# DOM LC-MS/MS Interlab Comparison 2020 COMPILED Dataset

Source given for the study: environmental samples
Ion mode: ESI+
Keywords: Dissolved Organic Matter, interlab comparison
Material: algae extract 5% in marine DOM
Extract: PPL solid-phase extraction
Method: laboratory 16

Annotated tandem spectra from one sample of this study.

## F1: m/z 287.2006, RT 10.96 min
#1 79.054/10 = C6H7+
#2 91.054/13 = C7H7+
#3 93.070/12 = C7H9+
#4 95.085/12 = C7H11+
#5 105.070/12 = C8H9+
#6 107.085/12 = C8H11+
#7 117.070/26 = C9H9+
#8 119.085/16 = C9H11+
#9 121.101/10 = C9H13+
#10 129.070/14 = C10H9+
#11 131.085/25 = C10H11+
#12 133.101/16 = C10H13+
#13 143.085/17 = C11H11+
#14 145.101/27 = C11H13+
#15 157.101/16 = C12H13+
#16 159.117/34 = C12H15+
#17 171.117/24 = C13H15+
#18 173.132/20 = C13H17+
#19 180.081/31
#20 181.088/21
#21 185.132/15 = C14H17+
#22 211.148/18 = C16H19+
#23 213.163/67 = C16H21+
#24 227.143/13 = C16H19O+
#25 227.179/28 = C17H23+
#26 237.163/21 = C18H21+
#27 255.174/30 = C18H23O+
#28 287.200/100 = C19H27O2+ (precursor)
-> Composition C19H27O2+; not identified further. Estimated probability 1.00.

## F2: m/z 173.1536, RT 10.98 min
#1 55.055/17 = C4H7+
#2 57.070/44 = C4H9+
#3 59.049/15 = C3H7O+
#4 67.054/10 = C5H7+
#5 68.058/4
#6 69.070/15 = C5H9+
#7 71.049/13 = C4H7O+
#8 71.086/34 = C5H11+
#9 73.065/14 = C4H9O+
#10 81.070/14 = C6H9+
#11 83.049/3
#12 83.085/4
#13 85.065/5 = C5H9O+
#14 89.060/19
#15 97.101/6 = C7H13+
#16 103.075/100 = C5H11O2+
#17 109.101/4
#18 110.104/14
#19 117.070/6
#20 117.091/41 = C6H13O2+
#21 119.085/3
#22 131.085/28
#23 131.107/6 = C7H15O2+
#24 131.930/4
#25 145.101/11
#26 149.940/10
#27 158.109/12
#28 173.154/86 = C10H21O2+ (precursor)
-> Likely formula C10H20O2 ([M+H]+, ion C10H21O2+). Estimated probability 0.99.

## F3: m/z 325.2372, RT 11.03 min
#1 57.070/80
#2 67.054/43 = C5H7+
#3 69.070/32 = C5H9+
#4 79.054/19 = C6H7+
#5 81.070/72 = C6H9+
#6 83.085/29 = C6H11+
#7 93.070/34 = C7H9+
#8 95.085/70 = C7H11+
#9 97.101/37 = C7H13+
#10 107.085/44 = C8H11+
#11 109.101/55 = C8H13+
#12 119.085/20 = C9H11+
#13 121.101/47 = C9H13+
#14 123.117/27 = C9H15+
#15 125.096/21 = C8H13O+
#16 131.085/19 = C10H11+
#17 133.101/27 = C10H13+
#18 135.080/30 = C9H11O+
#19 135.117/26 = C10H15+
#20 139.075/43
#21 139.112/24 = C9H15O+
#22 147.117/24 = C11H15+
#23 153.091/34
#24 167.107/32
#25 213.111/22
#26 247.205/28
#27 275.200/79 = C18H27O2+
#28 293.211/100 = C18H29O3+
-> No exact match. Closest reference: FA 18:2;O3 ([M+H-H2O]+ 311.2217), shifted by +14.0157 (+CH2). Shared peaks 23, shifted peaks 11. That gives C19H33O4+. The formula is firmer than the structure.
